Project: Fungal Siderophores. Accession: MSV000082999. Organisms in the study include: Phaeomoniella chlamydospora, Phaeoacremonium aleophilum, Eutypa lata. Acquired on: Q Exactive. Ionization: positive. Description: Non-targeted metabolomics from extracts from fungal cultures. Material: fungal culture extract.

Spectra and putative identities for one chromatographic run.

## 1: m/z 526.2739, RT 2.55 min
526.2746 <100%>(precursor) 406.2328 <13%>(C19H33N3NaO5+ (loss of C4H8O4)) 364.2207 <9%>(C17H31N3NaO4+ (loss of C6H10O5))
309.1784 <8%>(C14H26N2NaO4+) 305.1477 <9%>(C14H22N2NaO4+) 270.1319 <8%>(C11H21NNaO5+)
267.1685 <7%>(C12H24N2NaO3+) 213.1240 <15%>(C10H17N2O3+) 138.0529 <11%>(C5H9NNaO2+)
70.0657 <6%>(C4H8N+)
Assignment: C23H41N3NaO9+; most likely C23H41N3O9 as [M+Na]+. No structure assigned. Class: Carboxylic acids and derivatives.

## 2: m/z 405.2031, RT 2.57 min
405.2029 <76%>(precursor) 387.1923 <29%>(C21H27N2O5+ (loss of H2O)) 357.1817 <100%>(C20H25N2O4+ (loss of CH4O2))
244.0973 <22%>(C14H14NO3+ (loss of C7H15NO3)) 212.1285 <18%>(C11H18NO3+ (loss of C10H11NO3)) 196.1336 <26%>(C11H18NO2+)
194.1179 <12%>(C11H16NO2+) 168.1022 <9%>(C9H14NO2+) 164.1074 <49%>(C10H14NO+)
96.0446 <30%>(C5H6NO+)
Assignment: Ion formula C21H29N2O6+; adduct and structure open.

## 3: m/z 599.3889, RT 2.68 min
599.3889 <100%>(precursor) 354.2162 <7%>(C18H30N2O5+•) 258.1562 <13%>(C10H20N5O3+)
241.1300 <50%>(C10H17N4O3+) 223.1208 <7%>(C12H17NO3+•) 197.1038 <8%>(C8H13N4O2+)
116.0711 <11%>(C5H10NO2+) 86.0968 <17%>(C5H12N+) 74.0605 <14%>(C3H8NO+)
70.0656 <15%>(C4H8N+)
Assignment: C27H51N8O7+; most likely C27H50N8O7 as [M+H]+. No structure assigned. Class: Polypeptides.

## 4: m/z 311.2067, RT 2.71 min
311.2067 <14%>(precursor) 191.1292 <4%> 147.1022 <18%>(C7H15O3+ (loss of C7H16O4))
133.0863 <63%>(C6H13O3+ (loss of C8H18O4)) 103.0757 <20%>(C5H11O2+) 101.0598 <4%>
89.0600 <100%>(C4H9O2+) 87.0443 <5%>(C4H7O2+) 59.0498 <25%>(C3H7O+)
Assignment: C14H31O7+; most likely C14H30O7 as [M+H]+. No structure assigned. Class: Organooxygen compounds.
Chance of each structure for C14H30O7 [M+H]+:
  0.08 CC(O)COC(C)COCCOCCOCCOCCO (in silico)
  0.07 CC(CO)OCC(C)OCCOCCOCCOCCO (in silico)
  0.03 CC(O)COCCOCCOCCOCCOCC(C)O (in silico)
  0.82 none of these

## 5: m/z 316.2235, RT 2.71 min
234.2398 <5%> 185.1286 <45%>(C9H17N2O2+ (loss of C6H13NO2)) 176.9123 <4%>
158.1100 <5%> 157.1340 <100%>(C8H17N2O+ (loss of C7H13NO3)) 157.0767 <5%>(C10H9N2+ (loss of C5H21NO4))
136.8795 <5%> 86.0966 <69%>(C5H12N+) 85.9734 <4%>
82.0603 <4%>
Assignment: C15H30N3O4+; most likely C15H29N3O4 as [M+H]+. No structure assigned.
Chance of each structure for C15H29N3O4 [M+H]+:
  0.08 Ala-Ile-Ile, CCC(C)C(NC(=O)C(NC(=O)C(C)N)C(C)CC)C(=O)O
  0.06 Ala-Ile-Leu, CCC(C)C(NC(=O)C(C)N)C(=O)NC(CC(C)C)C(=O)O
  0.05 Ala-Leu-Ile, CCC(C)C(NC(=O)C(CC(C)C)NC(=O)C(C)N)C(=O)O
  0.03 Ala-Leu-Leu, CC(C)CC(NC(=O)C(CC(C)C)NC(=O)C(C)N)C(=O)O
  0.78 none of these

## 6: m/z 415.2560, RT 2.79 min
415.2534 <9%>(precursor) 300.1923 <54%>(C14H26N3O4+ (loss of C5H9NO2)) 268.1282 <10%>
229.1552 <26%>(C11H21N2O3+ (loss of C8H14N2O3)) 187.1081 <50%>(C8H15N2O3+) 159.1132 <39%>(C7H15N2O2+)
116.0708 <49%>(C5H10NO2+) 86.0967 <100%>(C5H12N+) 72.0813 <10%>(C4H10N+)
70.0657 <15%>(C4H8N+)
Assignment: C19H35N4O6+; most likely C19H34N4O6 as [M+H]+. No structure assigned.

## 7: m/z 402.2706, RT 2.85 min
402.2724 <22%>(precursor) 385.2441 <100%>(C17H37O9+ (loss of NH3)) 191.1268 <3%>
177.1124 <22%>(C8H17O4+) 147.1016 <2%> 133.0862 <77%>(C6H13O3+)
89.0600 <97%>(C4H9O2+) 87.0446 <3%> 86.0969 <13%>
72.0814 <3%>
Assignment: C17H40NO9+; most likely C17H36O9 as [M+NH4]+. No structure assigned. Class: Organooxygen compounds.
Chance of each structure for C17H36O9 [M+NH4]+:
  0.23 COCCOCCOCCOCCOCCOCCOCCOCCO
  0.06 OCCOCCOCCOCCCOCCOCCOCCOCCO (in silico)
  0.03 OCCOCCOCCCOCCOCCOCCOCCOCCO (in silico)
  0.68 none of these

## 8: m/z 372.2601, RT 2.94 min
355.2332 <100%>(C16H35O8+ (loss of NH3)) 297.1907 <6%>(C13H29O7+ (loss of C3H9NO)) 191.1278 <5%>(C9H19O4+ (loss of C7H19NO4))
177.1127 <7%>(C8H17O4+ (loss of C8H21NO4)) 170.0609 <20%> 147.1019 <13%>(C7H15O3+)
133.0862 <60%>(C6H13O3+) 103.0760 <13%>(C5H11O2+) 89.0600 <89%>(C4H9O2+)
59.0497 <18%>(C3H7O+)
Assignment: C16H38NO8+; most likely C16H34O8 as [M+NH4]+. No structure assigned. Class: Organooxygen compounds.
Chance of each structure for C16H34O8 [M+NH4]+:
  0.08 COCCOCCOCCOCCOCCOCCOCCOC
  0.06 CC(O)COC(C)COCCOCCOCCOCCOCCO (in silico)
  0.04 OCCCOCCOCCOCCOCCOCCOCCCO
  0.82 none of these

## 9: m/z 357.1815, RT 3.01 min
357.1818 <100%>(precursor) 311.1755 <9%>(C19H23N2O2+ (loss of CH2O2)) 210.1129 <12%>(C11H16NO3+ (loss of C9H9NO))
198.0917 <40%>(C13H12NO+ (loss of C7H13NO3)) 171.0808 <29%>(C12H11O+ (loss of C8H14N2O3)) 164.1075 <8%>(C10H14NO+ (loss of C10H11NO3))
153.0703 <5%>(C12H9+) 143.0858 <16%>(C11H11+) 130.0654 <3%>(C9H8N+)
128.0624 <3%>
Assignment: Ion formula C20H25N2O4+; adduct and structure open. Class: Carboxylic acids and derivatives.

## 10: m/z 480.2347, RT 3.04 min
480.2349 <72%>(precursor) 462.2244 <40%>(C23H32N3O7+ (loss of H2O)) 444.2141 <73%>(C23H30N3O6+ (loss of 2 H2O))
426.2035 <19%>(C23H28N3O5+ (loss of 3 H2O)) 396.1929 <100%>(C22H26N3O4+ (loss of CH8O4)) 283.1083 <18%>
230.1392 <32%>(C11H20NO4+) 188.0711 <32%>(C11H10NO2+) 164.1075 <43%>(C10H14NO+)
86.0967 <24%>(C5H12N+)
Assignment: C23H34N3O8+; most likely C23H33N3O8 as [M+H]+. No structure assigned. Class: Carboxylic acids and derivatives.
Chance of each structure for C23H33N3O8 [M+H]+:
  0.12 CC(C)CC(NCC(=O)C(O)C(O)C(O)CO)C(=O)NC(Cc1c[nH]c2ccccc12)C(=O)O (in silico)
  0.88 none of these

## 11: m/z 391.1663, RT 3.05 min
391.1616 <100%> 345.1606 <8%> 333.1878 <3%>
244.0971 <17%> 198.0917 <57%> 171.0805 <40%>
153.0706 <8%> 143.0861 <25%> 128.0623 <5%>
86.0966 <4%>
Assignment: Unknown.

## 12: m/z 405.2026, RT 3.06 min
405.2029 <16%>(precursor) 387.1923 <12%>(C21H27N2O5+ (loss of H2O)) 357.1818 <100%>(C20H25N2O4+ (loss of CH4O2))
311.1756 <7%>(C19H23N2O2+ (loss of C2H6O4)) 210.1127 <23%>(C11H16NO3+ (loss of C10H13NO3)) 198.0917 <28%>(C13H12NO+)
171.0808 <17%>(C12H11O+) 164.1074 <7%>(C10H14NO+) 143.0859 <8%>(C11H11+)
120.0810 <5%>(C8H10N+)
Assignment: Ion formula C21H29N2O6+; adduct and structure open. Class: Carboxylic acids and derivatives.

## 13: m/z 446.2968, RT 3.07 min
446.2971 <39%>(precursor) 429.2704 <59%>(C19H41O10+ (loss of NH3)) 283.1757 <4%>
177.1126 <17%>(C8H17O4+) 147.1021 <3%> 133.0862 <70%>(C6H13O3+)
131.0706 <4%> 89.0600 <100%>(C4H9O2+) 87.0443 <8%>(C4H7O2+)
59.0497 <4%>
Assignment: C19H44NO10+; most likely C19H40O10 as [M+NH4]+. No structure assigned. Class: Organooxygen compounds.
Chance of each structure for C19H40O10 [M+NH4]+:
  0.27 CC(O)COCCOCCOCCOCCOCCOCCOCCOCCO
  0.09 CC(CO)OCCOCCOCCOCCOCCOCCOCCOCCO (in silico)
  0.07 nonaethylene glycol monomethyl ether, COCCOCCOCCOCCOCCOCCOCCOCCOCCO
  0.04 OCCCOCCOCCOCCOCCOCCOCCOCCOCCO (in silico)
  0.53 none of these

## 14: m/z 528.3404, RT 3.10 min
423.2961 <12%>(C22H39N4O4+ (loss of C3H7NO3)) 310.2122 <53%>(C16H28N3O3+) 213.1603 <15%>(C11H21N2O2+)
213.1247 <4%>(C10H17N2O3+) 211.1446 <100%>(C11H19N2O2+) 185.1649 <16%>(C10H21N2O+)
183.1495 <87%>(C10H19N2O+) 86.0968 <29%>(C5H12N+) 72.0812 <11%>(C4H10N+)
70.0656 <69%>(C4H8N+)
Assignment: C25H46N5O7+; most likely C25H45N5O7 as [M+H]+. No structure assigned. Class: Polypeptides.

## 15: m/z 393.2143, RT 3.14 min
393.2142 <56%>(precursor) 262.1188 <21%>(C13H16N3O3+ (loss of C6H13NO2)) 246.1450 <11%>(C10H20N3O4+ (loss of C9H9NO))
205.0978 <36%>(C11H13N2O2+ (loss of C8H16N2O3)) 189.1238 <45%>(C8H17N2O3+) 177.1025 <15%>(C10H13N2O+)
143.1181 <17%>(C7H15N2O+) 132.1022 <31%>(C6H14NO2+) 120.0810 <100%>(C8H10N+)
86.0967 <34%>(C5H12N+)
Assignment: C19H29N4O5+; most likely C19H28N4O5 as [M+H]+. No structure assigned. Class: Polypeptides.

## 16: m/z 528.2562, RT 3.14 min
528.2532 <54%>(precursor) 510.2456 <46%>(C24H36N3O9+ (loss of H2O)) 474.2242 <33%>(C24H32N3O7+ (loss of 3 H2O))
444.2137 <78%>(C23H30N3O6+ (loss of CH8O4)) 299.1601 <22%>(C14H23N2O5+) 281.1498 <44%>(C14H21N2O4+)
279.1347 <39%>(C14H19N2O4+) 251.1396 <100%>(C13H19N2O3+) 173.1291 <27%>(C8H17N2O2+)
86.0968 <46%>(C5H12N+)
Assignment: C24H38N3O10+; most likely C24H37N3O10 as [M+H]+. No structure assigned.

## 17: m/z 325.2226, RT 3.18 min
325.2237 <14%>(precursor) 261.1028 <9%> 147.1026 <46%>(C7H15O3+ (loss of C8H18O4))
133.0866 <31%>(C6H13O3+ (loss of C9H20O4)) 127.8846 <7%> 103.0757 <33%>(C5H11O2+)
89.0599 <100%>(C4H9O2+) 88.9375 <6%> 59.0497 <57%>(C3H7O+)
Assignment: C15H33O7+; most likely C15H32O7 as [M+H]+. No structure assigned. Class: Organooxygen compounds.
Chance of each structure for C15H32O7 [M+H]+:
  0.06 OCCCOCCCOCCCOCCOCCOCCO (in silico)
  0.05 CCOCCOCCOCCOCCOCCOCCOC
  0.03 COCCOCCCOCCOCCOCCOCCOC (in silico)
  0.86 none of these

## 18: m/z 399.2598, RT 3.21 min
399.2601 <28%>(precursor) 191.1281 <6%>(C9H19O4+) 177.1126 <16%>(C8H17O4+)
147.1018 <10%>(C7H15O3+) 133.0862 <61%>(C6H13O3+) 103.0757 <7%>(C5H11O2+)
89.0600 <100%>(C4H9O2+) 87.0443 <8%>(C4H7O2+) 86.0967 <16%>
59.0497 <12%>(C3H7O+)
Assignment: Precursor ion composition C18H39O9+; no structure assigned.

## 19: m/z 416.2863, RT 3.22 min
416.2865 <26%>(precursor) 399.2598 <75%>(C18H39O9+ (loss of NH3)) 191.1284 <6%>(C9H19O4+)
177.1126 <13%>(C8H17O4+) 147.1019 <11%>(C7H15O3+) 133.0862 <65%>(C6H13O3+)
103.0756 <9%>(C5H11O2+) 89.0599 <100%>(C4H9O2+) 87.0442 <7%>(C4H7O2+)
59.0498 <12%>(C3H7O+)
Assignment: C18H42NO9+; most likely C18H38O9 as [M+NH4]+. No structure assigned. Class: Organooxygen compounds.
Chance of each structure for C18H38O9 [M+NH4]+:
  0.13 CC(O)COC(C)COCCOCCOCCOCCOCCOCCO (in silico)
  0.05 COCCOCCOCCOCCOCCOCCOCCOCCCO
  0.05 COCCOCCOCCOCCOCCOCCOCCOCCOC
  0.03 CC(CO)OCC(C)OCCOCCOCCOCCOCCOCCO (in silico)
  0.74 none of these

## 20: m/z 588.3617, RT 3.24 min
588.3638 <26%>(precursor) 469.3024 <16%>(C23H41N4O6+ (loss of C4H9NO3)) 356.2193 <21%>(C17H30N3O5+)
243.1344 <37%>(C11H19N2O4+) 227.1765 <8%>(C12H23N2O2+) 225.1247 <9%>(C11H17N2O3+)
215.1397 <53%>(C10H19N2O3+) 199.1808 <15%>(C11H23N2O+) 197.1292 <11%>(C10H17N2O2+)
86.0968 <100%>(C5H12N+)
Assignment: C27H50N5O9+; most likely C27H49N5O9 as [M+H]+. No structure assigned. Class: Carboxylic acids and derivatives.

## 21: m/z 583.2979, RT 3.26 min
583.2980 <100%>(precursor) 565.2891 <37%>(C27H41N4O9+ (loss of H2O)) 499.2574 <30%>(C26H35N4O6+ (loss of CH8O4))
334.1768 <30%>(C17H24N3O4+) 265.1189 <35%>(C13H17N2O4+) 247.1085 <51%>(C13H15N2O3+)
237.1237 <40%>(C12H17N2O3+) 235.1082 <57%>(C12H15N2O3+) 207.1133 <59%>(C11H15N2O2+)
72.0812 <54%>(C4H10N+)
Assignment: Ion formula C27H43N4O10+; adduct and structure open. This ion alone may not settle the call.

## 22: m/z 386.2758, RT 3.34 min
369.2489 <100%>(C17H37O8+ (loss of NH3)) 311.2079 <11%>(C14H31O7+ (loss of C3H9NO)) 147.1021 <27%>(C7H15O3+)
133.0862 <33%>(C6H13O3+) 114.0915 <10%> 103.0754 <28%>(C5H11O2+)
89.0600 <90%>(C4H9O2+) 87.0443 <7%>(C4H7O2+) 86.0968 <7%>
59.0497 <41%>(C3H7O+)
Assignment: C17H40NO8+; most likely C17H36O8 as [M+NH4]+. No structure assigned. Class: Organooxygen compounds.

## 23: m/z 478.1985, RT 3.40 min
478.1981 <96%>(precursor) 460.1879 <34%>(C26H26N3O5+ (loss of H2O)) 442.1772 <17%>(C26H24N3O4+ (loss of 2 H2O))
430.1776 <100%>(C25H24N3O4+ (loss of CH4O2)) 210.0921 <24%>(C14H12NO+) 198.0920 <42%>(C13H12NO+)
188.0709 <17%>(C11H10NO2+) 171.0805 <23%>(C12H11O+) 130.0655 <31%>(C9H8N+)
91.0545 <17%>(C7H7+)
Assignment: Ion formula C26H28N3O6+; adduct and structure open.

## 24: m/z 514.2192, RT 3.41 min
514.2174 <95%>(precursor) 496.2088 <56%>(C26H30N3O7+ (loss of H2O)) 478.1986 <90%>(C26H28N3O6+ (loss of 2 H2O))
430.1773 <100%>(C25H24N3O4+ (loss of CH8O4)) 264.1239 <28%>(C14H18NO4+) 210.0918 <29%>(C14H12NO+)
198.0917 <44%>(C13H12NO+) 188.0711 <53%>(C11H10NO2+) 171.0812 <31%>(C12H11O+)
120.0811 <55%>(C8H10N+)
Assignment: C26H32N3O8+; most likely C26H31N3O8 as [M+H]+. No structure assigned. Class: Carboxylic acids and derivatives.
Chance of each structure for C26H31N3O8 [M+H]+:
  0.15 O=C(O)C(Cc1c[nH]c2ccccc12)NC(=O)C(Cc1ccccc1)NCC(=O)C(O)C(O)C(O)CO (in silico)
  0.85 none of these

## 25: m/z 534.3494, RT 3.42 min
534.3497 <38%>(precursor) 517.3228 <19%>(C23H49O12+ (loss of NH3)) 177.1125 <11%>(C8H17O4+)
147.1021 <3%> 133.0862 <56%>(C6H13O3+) 131.0706 <4%>(C6H11O3+)
103.0756 <2%> 89.0600 <100%>(C4H9O2+) 87.0443 <15%>(C4H7O2+)
59.0497 <5%>(C3H7O+)
Assignment: C23H52NO12+; most likely C23H48O12 as [M+NH4]+. No structure assigned. Class: Organooxygen compounds.
Chance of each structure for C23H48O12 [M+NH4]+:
  0.30 CC(O)COCCOCCOCCOCCOCCOCCOCCOCCOCCOCCO
  0.28 COCCOCCOCCOCCOCCOCCOCCOCCOCCOCCOCCO
  0.12 OCCCOCCOCCOCCOCCOCCOCCOCCOCCOCCOCCO
  0.03 CC(CO)OCCOCCOCCOCCOCCOCCOCCOCCOCCOCCO (in silico)
  0.27 none of these

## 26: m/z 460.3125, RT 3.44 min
460.3126 <42%>(precursor) 443.2859 <54%>(C20H43O10+ (loss of NH3)) 191.1283 <5%>(C9H19O4+)
177.1126 <13%>(C8H17O4+) 147.1019 <12%>(C7H15O3+) 133.0862 <57%>(C6H13O3+)
103.0756 <9%>(C5H11O2+) 89.0600 <100%>(C4H9O2+) 87.0443 <8%>(C4H7O2+)
59.0497 <13%>(C3H7O+)
Assignment: C20H46NO10+; most likely C20H42O10 as [M+NH4]+. No structure assigned. Class: Organooxygen compounds.
Chance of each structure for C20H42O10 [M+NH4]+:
  0.09 CC(O)COC(C)COCCOCCOCCOCCOCCOCCOCCO (in silico)
  0.06 CC(CO)OCC(C)OCCOCCOCCOCCOCCOCCOCCO (in silico)
  0.85 none of these

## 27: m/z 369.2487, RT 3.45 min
369.2490 <24%>(precursor) 191.1280 <13%>(C9H19O4+ (loss of C8H18O4)) 177.1135 <4%>(C8H17O4+ (loss of C9H20O4))
147.1019 <31%>(C7H15O3+) 133.0863 <45%>(C6H13O3+) 103.0755 <26%>(C5H11O2+)
96.0329 <3%> 89.0600 <100%>(C4H9O2+) 87.0439 <8%>(C4H7O2+)
59.0498 <26%>(C3H7O+)
Assignment: C17H37O8+; most likely C17H36O8 as [M+H]+. No structure assigned. Class: Organooxygen compounds.

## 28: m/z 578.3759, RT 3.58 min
578.3760 <36%>(precursor) 561.3494 <12%>(C25H53O13+ (loss of NH3)) 177.1126 <9%>(C8H17O4+)
133.0862 <53%>(C6H13O3+) 131.0707 <4%> 107.0703 <2%>
89.0600 <100%>(C4H9O2+) 87.0443 <18%>(C4H7O2+) 73.0652 <2%>
59.0498 <5%>(C3H7O+)
Assignment: C25H56NO13+; most likely C25H52O13 as [M+NH4]+. No structure assigned. Class: Organooxygen compounds.
Chance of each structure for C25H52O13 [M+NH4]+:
  0.30 COCCOCCOCCOCCOCCOCCOCCOCCOCCOCCOCCOCCO
  0.13 CC(O)COCCOCCOCCOCCOCCOCCOCCOCCOCCOCCOCCO
  0.04 OCCCOCCOCCOCCOCCOCCOCCOCCOCCOCCOCCOCCO (in silico)
  0.53 none of these

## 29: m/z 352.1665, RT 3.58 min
352.1664 <48%>(precursor) 205.0976 <43%>(C11H13N2O2+ (loss of C9H9NO)) 188.0710 <54%>(C11H10NO2+ (loss of C9H12N2O))
175.0870 <4%>(C10H11N2O+ (loss of C10H11NO2)) 159.0918 <3%>(C10H11N2+ tryptophan immonium) 146.0604 <6%>(C9H8NO+)
130.0655 <2%>(C9H8N+ indolylmethyl (quinolinium)) 120.0810 <100%>(C8H10N+ phenylalanine immonium)
Assignment: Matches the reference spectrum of H-phe-trp-oh. Formula C20H21N3O3, ion [M+H]+, structure NC(Cc1ccccc1)C(=O)NC(Cc1c[nH]c2ccccc12)C(=O)O. (Carboxylic acids and derivatives)

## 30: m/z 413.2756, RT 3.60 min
413.2753 <34%>(precursor) 191.1281 <14%>(C9H19O4+) 177.1128 <7%>(C8H17O4+)
147.1019 <30%>(C7H15O3+) 133.0862 <42%>(C6H13O3+) 103.0755 <25%>(C5H11O2+)
101.0600 <6%>(C5H9O2+) 89.0599 <100%>(C4H9O2+) 87.0444 <7%>(C4H7O2+)
59.0497 <36%>(C3H7O+)
Assignment: C19H41O9+; most likely C19H40O9 as [M+H]+. No structure assigned. Class: Organooxygen compounds.

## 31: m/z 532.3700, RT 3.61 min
532.3708 <100%>(precursor) 487.3109 <16%>(C22H47O11+ (loss of C2H7N)) 177.1124 <5%>(C8H17O4+)
147.1018 <4%>(C7H15O3+) 133.0862 <52%>(C6H13O3+) 131.0701 <3%>
103.0752 <4%>(C5H11O2+) 89.0600 <80%>(C4H9O2+) 87.0443 <9%>(C4H7O2+)
59.0498 <5%>(C3H7O+)
Assignment: C24H54NO11+; most likely C24H50O11 as [M+NH4]+. No structure assigned. Class: Organooxygen compounds.
Chance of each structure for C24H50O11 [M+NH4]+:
  0.08 CC(CO)OCC(C)OCC(C)OCC(C)OCCOCCOCCOCCOCCOCCO (in silico)
  0.08 CCCCOCCOCCOCCOCCOCCOCCOCCOCCOCCOCCO
  0.04 CCC(C)OCCOCCOCCOCCOCCOCCOCCOCCOCCOCCO
  0.80 none of these

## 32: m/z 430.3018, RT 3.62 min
430.3020 <29%>(precursor) 413.2756 <70%>(C19H41O9+ (loss of NH3)) 191.1282 <12%>(C9H19O4+)
177.1125 <7%>(C8H17O4+) 147.1019 <22%>(C7H15O3+) 133.0862 <57%>(C6H13O3+)
103.0756 <21%>(C5H11O2+) 89.0600 <100%>(C4H9O2+) 87.0443 <7%>(C4H7O2+)
59.0498 <29%>(C3H7O+)
Assignment: C19H44NO9+; most likely C19H40O9 as [M+NH4]+. No structure assigned. Class: Organooxygen compounds.

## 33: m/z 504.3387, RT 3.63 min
504.3387 <45%>(precursor) 487.3122 <30%>(C22H47O11+ (loss of NH3)) 191.1280 <4%>
177.1125 <12%>(C8H17O4+) 147.1018 <9%>(C7H15O3+) 133.0862 <61%>(C6H13O3+)
103.0755 <6%>(C5H11O2+) 89.0599 <100%>(C4H9O2+) 87.0443 <10%>(C4H7O2+)
59.0497 <8%>(C3H7O+)
Assignment: C22H50NO11+; most likely C22H46O11 as [M+NH4]+. No structure assigned. Class: Organooxygen compounds.
Chance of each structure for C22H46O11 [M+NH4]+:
  0.08 CC(O)COC(C)COCCOCCOCCOCCOCCOCCOCCOCCO (in silico)
  0.08 COCCOCCOCCOCCOCCOCCOCCOCCOCCOCCOC
  0.03 COCCOCCOCCOCCOCCOCCOCCOCCOCCOCCCO
  0.81 none of these

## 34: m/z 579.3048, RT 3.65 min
579.3008 <46%>(precursor) 561.2952 <28%>(C28H41N4O8+ (loss of H2O)) 495.2610 <52%>
293.1861 <33%>(C16H25N2O3+) 291.1708 <38%>(C16H23N2O3+) 263.1759 <100%>(C15H23N2O2+)
230.1387 <40%>(C11H20NO4+) 216.1238 <44%>(C10H18NO4+) 164.1073 <29%>(C10H14NO+)
150.0917 <34%>(C9H12NO+)
Assignment: C28H43N4O9+; most likely C28H42N4O9 as [M+H]+. No structure assigned. Class: Carboxylic acids and derivatives.

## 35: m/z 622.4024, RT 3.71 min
622.4017 <27%>(precursor) 605.3747 <7%>(C27H57O14+ (loss of NH3)) 177.1127 <9%>(C8H17O4+)
175.0966 <3%> 133.0862 <48%>(C6H13O3+) 131.0704 <5%>(C6H11O3+)
103.0755 <3%> 89.0599 <100%>(C4H9O2+) 87.0443 <21%>(C4H7O2+)
59.0497 <6%>(C3H7O+)
Assignment: C27H60NO14+; most likely C27H56O14 as [M+NH4]+. No structure assigned. Class: Organooxygen compounds.
Chance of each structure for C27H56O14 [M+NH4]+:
  0.30 COCCOCCOCCOCCOCCOCCOCCOCCOCCOCCOCCOCCOCCO
  0.04 CC(O)COCCOCCOCCOCCOCCOCCOCCOCCOCCOCCOCCOCCO (in silico)
  0.66 none of these

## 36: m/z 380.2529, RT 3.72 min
380.2529 <100%>(precursor) 267.1682 <18%>(C12H24N2NaO3+ (loss of C6H11NO)) 164.0686 <4%>(C7H11NNaO2+)
154.0842 <11%>(C6H13NNaO2+) 108.0782 <1%>(C5H11NNa+) 86.0965 <1%>(C5H12N+)
Assignment: C18H35N3NaO4+; most likely C18H35N3O4 as [M+Na]+. No structure assigned.
Chance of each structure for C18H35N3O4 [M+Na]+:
  0.04 Leu-Ile-Ile, CCC(C)C(NC(=O)C(NC(=O)C(N)CC(C)C)C(C)CC)C(=O)O
  0.04 Leu-Leu-Ile, CCC(C)C(NC(=O)C(CC(C)C)NC(=O)C(N)CC(C)C)C(=O)O
  0.04 Leu-leu-leu, CC(C)CC(N)C(=O)NC(CC(C)C)C(=O)NC(CC(C)C)C(=O)O
  0.03 Ile-Leu-Ile, CCC(C)C(N)C(=O)NC(CC(C)C)C(=O)NC(C(=O)O)C(C)CC
  0.85 none of these

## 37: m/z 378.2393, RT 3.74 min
265.1162 <35%> 247.1055 <18%> 219.1108 <11%>
213.1602 <90%>(C11H21N2O2+ (loss of C9H11NO2)) 185.1652 <100%>(C10H21N2O+ (loss of C10H11NO3)) 166.0866 <11%>(C9H12NO2+)
154.0842 <21%> 120.0810 <9%>(C8H10N+) 86.0967 <91%>(C5H12N+)
72.0812 <52%>(C4H10N+)
Assignment: C20H32N3O4+; most likely C20H31N3O4 as [M+H]+. No structure assigned. Class: Polypeptides.
Chance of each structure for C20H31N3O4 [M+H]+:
  0.44 Ile-Val-Phe, CCC(C)C(N)C(=O)NC(C(=O)NC(Cc1ccccc1)C(=O)O)C(C)C
  0.04 Leu-Val-Phe, CC(C)CC(N)C(=O)NC(C(=O)NC(Cc1ccccc1)C(=O)O)C(C)C
  0.03 Val-Ile-Phe, CCC(C)C(NC(=O)C(N)C(C)C)C(=O)NC(Cc1ccccc1)C(=O)O
  0.49 none of these

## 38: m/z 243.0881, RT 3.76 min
243.0881 <100%>(precursor) 218.0934 <1%> 216.0773 <10%>(C11H10N3O2+ (loss of HCN))
200.0821 <2%>(C11H10N3O+ (loss of HNCO)) 198.0668 <1%>(C11H8N3O+ (loss of CH3NO)) 190.0981 <1%>
174.1028 <1%> 172.0872 <11%>(C10H10N3+ (loss of C2HNO2))
Assignment: Level 2: lumichrome | C12H10N4O2 | [M+H]+ | c1(O)nc(O)nc2nc3cc(C)c(C)cc3nc12 Isomers are not excluded. (Organoheterocyclic compounds > Pteridines and derivatives)
